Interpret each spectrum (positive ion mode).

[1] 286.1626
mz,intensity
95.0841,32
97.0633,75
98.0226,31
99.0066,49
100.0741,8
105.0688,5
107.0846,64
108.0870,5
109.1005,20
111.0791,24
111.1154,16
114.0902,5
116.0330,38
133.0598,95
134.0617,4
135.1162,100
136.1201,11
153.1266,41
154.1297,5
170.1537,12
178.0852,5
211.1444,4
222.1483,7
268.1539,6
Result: Ion formula C14H24NO5+; adduct and structure open. This ion alone may not settle the call. Retention time: 6.4 min.
Fragment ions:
  m/z 95.0841 C7H11+
  m/z 97.0633 C6H9O+
  m/z 98.0226 C4H4NO2+
  m/z 99.0066 C4H3O3+
  m/z 100.0741 C5H10NO+
  m/z 105.0688 C8H9+
  m/z 107.0846 C8H11+
  m/z 109.1005 C8H13+
  m/z 111.0791 C7H11O+
  m/z 111.1154 C8H15+
  m/z 114.0902 C6H12NO+
  m/z 116.0330 C4H6NO3+
  m/z 135.1162 C10H15+
  m/z 153.1266 C10H17O+
  m/z 170.1537 C10H20NO+
  m/z 222.1483 C13H20NO2+
  m/z 268.1539 C14H22NO4+

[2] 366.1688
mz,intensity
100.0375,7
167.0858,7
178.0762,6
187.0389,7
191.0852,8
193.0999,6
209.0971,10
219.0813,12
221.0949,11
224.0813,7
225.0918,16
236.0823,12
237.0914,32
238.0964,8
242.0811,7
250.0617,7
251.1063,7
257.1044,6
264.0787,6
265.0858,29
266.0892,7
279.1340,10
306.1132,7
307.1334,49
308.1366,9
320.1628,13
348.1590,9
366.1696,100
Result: Best ion formula, uncertain: C22H24NO4+. Retention time: 7.2 min.
Fragment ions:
  m/z 100.0375 C4H6NO2+
  m/z 167.0858 C13H11+
  m/z 187.0389 C11H7O3+
  m/z 191.0852 C15H11+
  m/z 193.0999 C15H13+
  m/z 209.0971 C15H13O+
  m/z 219.0813 C16H11O+
  m/z 221.0949 C16H13O+
  m/z 225.0918 C15H13O2+
  m/z 237.0914 C16H13O2+
  m/z 242.0811 C14H12NO3+
  m/z 251.1063 C17H15O2+
  m/z 265.0858 C17H13O3+
  m/z 279.1340 C19H19O2+
  m/z 306.1132 C19H16NO3+
  m/z 307.1334 C20H19O3+
  m/z 320.1628 C21H22NO2+
  m/z 348.1590 C22H22NO3+
  m/z 366.1696 precursor

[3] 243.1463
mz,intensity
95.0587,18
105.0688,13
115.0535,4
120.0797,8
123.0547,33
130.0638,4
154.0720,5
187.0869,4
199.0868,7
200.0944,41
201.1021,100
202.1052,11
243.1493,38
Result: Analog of lumizinone A (CC(C)Cc1ncc(Cc2ccc(O)cc2)[nH]c1=O); mass difference -15.9949, -O. Formula C15H18N2O, [M+H]+. The formula is firmer than the structure. Retention time: 7.4 min.
Fragment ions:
  m/z 95.0587 C5H7N2+
  m/z 105.0688 C8H9+
  m/z 115.0535 C9H7+
  m/z 123.0547 C6H7N2O+
  m/z 130.0638 C9H8N+
  m/z 187.0869 C11H11N2O+
  m/z 199.0868 C12H11N2O+
  m/z 201.1021 C12H13N2O+
  m/z 243.1493 precursor

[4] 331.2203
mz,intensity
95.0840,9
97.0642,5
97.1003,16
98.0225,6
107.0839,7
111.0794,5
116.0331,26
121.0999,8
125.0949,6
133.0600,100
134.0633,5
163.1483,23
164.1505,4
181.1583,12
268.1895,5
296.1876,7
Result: C16H31N2O5+; most likely C16H30N2O5 as [M+H]+. No structure assigned. Retention time: 7.7 min.
Fragment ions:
  m/z 95.0840 C7H11+
  m/z 97.0642 C6H9O+
  m/z 97.1003 C7H13+
  m/z 98.0225 C4H4NO2+
  m/z 107.0839 C8H11+
  m/z 111.0794 C7H11O+
  m/z 116.0331 C4H6NO3+
  m/z 121.0999 C9H13+
  m/z 125.0949 C8H13O+
  m/z 133.0600 C4H9N2O3+
  m/z 163.1483 C12H19+
  m/z 181.1583 C12H21O+
  m/z 268.1895 C15H26NO3+

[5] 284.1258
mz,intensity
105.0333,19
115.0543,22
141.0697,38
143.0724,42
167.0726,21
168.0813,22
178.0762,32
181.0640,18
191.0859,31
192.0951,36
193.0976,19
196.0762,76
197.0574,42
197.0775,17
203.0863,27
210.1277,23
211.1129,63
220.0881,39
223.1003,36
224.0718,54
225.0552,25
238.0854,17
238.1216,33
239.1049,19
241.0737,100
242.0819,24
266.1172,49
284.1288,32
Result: Level 4: C17H17NO3 | [M+H]+. Retention time: 10.1 min.
Fragment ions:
  m/z 105.0333 C7H5O+
  m/z 115.0543 C9H7+
  m/z 141.0697 C11H9+
  m/z 168.0813 C12H10N+
  m/z 181.0640 C13H9O+
  m/z 191.0859 C15H11+
  m/z 196.0762 C13H10NO+
  m/z 197.0574 C13H9O2+
  m/z 203.0863 C16H11+
  m/z 210.1277 C15H16N+
  m/z 211.1129 C15H15O+
  m/z 224.0718 C14H10NO2+
  m/z 225.0552 C14H9O3+
  m/z 238.0854 C15H12NO2+
  m/z 238.1216 C16H16NO+
  m/z 239.1049 C16H15O2+
  m/z 242.0819 C14H12NO3+
  m/z 266.1172 C17H16NO2+
  m/z 284.1288 precursor

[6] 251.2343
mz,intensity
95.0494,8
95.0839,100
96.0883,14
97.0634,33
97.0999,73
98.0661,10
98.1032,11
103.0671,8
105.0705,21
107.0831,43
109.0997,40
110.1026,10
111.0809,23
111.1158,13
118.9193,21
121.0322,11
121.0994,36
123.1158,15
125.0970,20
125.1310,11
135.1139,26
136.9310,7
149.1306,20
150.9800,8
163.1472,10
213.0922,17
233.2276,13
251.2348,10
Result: Ion formula C17H31O+; adduct and structure open. Retention time: 10.5 min.
Fragment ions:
  m/z 95.0494 C6H7O+
  m/z 95.0839 C7H11+
  m/z 97.0634 C6H9O+
  m/z 97.0999 C7H13+
  m/z 105.0705 C8H9+
  m/z 107.0831 C8H11+
  m/z 109.0997 C8H13+
  m/z 111.0809 C7H11O+
  m/z 111.1158 C8H15+
  m/z 121.0994 C9H13+
  m/z 123.1158 C9H15+
  m/z 125.0970 C8H13O+
  m/z 125.1310 C9H17+
  m/z 149.1306 C11H17+
  m/z 163.1472 C12H19+
  m/z 233.2276 C17H29+
  m/z 251.2348 precursor

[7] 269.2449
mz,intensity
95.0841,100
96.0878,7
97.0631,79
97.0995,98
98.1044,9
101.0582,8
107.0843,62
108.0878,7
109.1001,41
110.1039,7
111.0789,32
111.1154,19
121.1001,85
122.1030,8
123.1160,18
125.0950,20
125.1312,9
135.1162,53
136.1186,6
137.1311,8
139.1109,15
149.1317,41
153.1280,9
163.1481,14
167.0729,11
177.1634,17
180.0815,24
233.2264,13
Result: Ion formula C17H33O2+; adduct and structure open. Retention time: 10.5 min.
Fragment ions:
  m/z 95.0841 C7H11+
  m/z 97.0631 C6H9O+
  m/z 97.0995 C7H13+
  m/z 101.0582 C5H9O2+
  m/z 107.0843 C8H11+
  m/z 109.1001 C8H13+
  m/z 111.0789 C7H11O+
  m/z 111.1154 C8H15+
  m/z 121.1001 C9H13+
  m/z 123.1160 C9H15+
  m/z 125.0950 C8H13O+
  m/z 125.1312 C9H17+
  m/z 135.1162 C10H15+
  m/z 137.1311 C10H17+
  m/z 139.1109 C9H15O+
  m/z 153.1280 C10H17O+
  m/z 233.2264 C17H29+

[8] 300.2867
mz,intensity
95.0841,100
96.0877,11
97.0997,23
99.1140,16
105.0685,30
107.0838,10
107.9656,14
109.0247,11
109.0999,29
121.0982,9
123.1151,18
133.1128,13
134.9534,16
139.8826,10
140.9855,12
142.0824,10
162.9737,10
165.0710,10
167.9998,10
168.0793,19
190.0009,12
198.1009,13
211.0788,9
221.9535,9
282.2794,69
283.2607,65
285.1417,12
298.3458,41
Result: Ion formula C18H38NO2+; adduct and structure open. Retention time: 12.0 min.
Structure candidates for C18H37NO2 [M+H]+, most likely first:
  0.26 Palmitoylethanolamide, CCCCCCCCCCCCCCCC(=O)NCCO
  0.74 something else
Fragment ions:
  m/z 95.0841 C7H11+
  m/z 97.0997 C7H13+
  m/z 105.0685 C8H9+
  m/z 107.0838 C8H11+
  m/z 109.0999 C8H13+
  m/z 123.1151 C9H15+
  m/z 282.2794 C18H36NO+
  m/z 283.2607 C18H35O2+

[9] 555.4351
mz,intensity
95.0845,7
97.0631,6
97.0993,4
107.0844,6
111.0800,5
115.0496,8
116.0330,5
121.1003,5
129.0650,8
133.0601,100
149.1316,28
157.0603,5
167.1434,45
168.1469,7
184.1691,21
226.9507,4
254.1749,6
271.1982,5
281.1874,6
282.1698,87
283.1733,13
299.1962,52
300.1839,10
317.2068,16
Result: C31H59N2O6+; most likely C31H58N2O6 as [M+H]+. No structure assigned. Likely class: Carboxylic acids and derivatives. Retention time: 14.9 min.
Structure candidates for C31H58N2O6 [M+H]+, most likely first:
  0.15 CCCCCCCCCCCCCCCC(=O)OC(CCCCCCCC)CC(=O)NC(CC(N)=O)C(=O)O (in silico)
  0.85 something else
Fragment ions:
  m/z 95.0845 C7H11+
  m/z 97.0631 C6H9O+
  m/z 97.0993 C7H13+
  m/z 107.0844 C8H11+
  m/z 111.0800 C7H11O+
  m/z 115.0496 C4H7N2O2+
  m/z 116.0330 C4H6NO3+
  m/z 121.1003 C9H13+
  m/z 129.0650 C5H9N2O2+
  m/z 133.0601 C4H9N2O3+
  m/z 149.1316 C11H17+
  m/z 157.0603 C6H9N2O3+
  m/z 167.1434 C11H19O+
  m/z 184.1691 C11H22NO+
  m/z 254.1749 C14H24NO3+
  m/z 271.1982 C14H27N2O3+
  m/z 282.1698 C15H24NO4+
  m/z 317.2068 C15H29N2O5+

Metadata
Organism: Photorhabdus or Xenorhabdus
MS platform: impact
Preparation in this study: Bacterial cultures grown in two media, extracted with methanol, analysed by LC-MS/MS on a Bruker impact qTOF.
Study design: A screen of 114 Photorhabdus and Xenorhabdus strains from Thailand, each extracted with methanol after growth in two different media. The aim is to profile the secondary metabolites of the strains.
This injection: material: bacterial culture extract; extract: methanol; method: Bruker impact qTOF LC-MS/MS
Study: PhotoXeno Thai screen
